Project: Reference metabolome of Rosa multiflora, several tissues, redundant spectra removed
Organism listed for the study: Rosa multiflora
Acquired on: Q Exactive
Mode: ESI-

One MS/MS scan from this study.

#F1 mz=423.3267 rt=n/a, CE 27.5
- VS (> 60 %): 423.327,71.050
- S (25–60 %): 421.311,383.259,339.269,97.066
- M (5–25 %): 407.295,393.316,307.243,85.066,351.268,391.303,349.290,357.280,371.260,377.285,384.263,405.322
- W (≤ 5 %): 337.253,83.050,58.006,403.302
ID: Ion formula C29H43O2-; adduct and structure open.
Peaks:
- 423.327: precursor
- 407.295: C28H39O2- (loss of CH4)
- 393.316: C28H41O- (loss of CH2O)
- 377.285: C27H37O- (loss of C2H6O)
- 357.280: C24H37O2- (loss of C5H6)
- 349.290: C26H37- (loss of C3H6O2)
- 307.243: C23H31- (loss of C6H12O2)
- 97.066: C6H9O-
- 85.066: C5H9O-
- 83.050: C5H7O-
- 71.050: C4H7O-
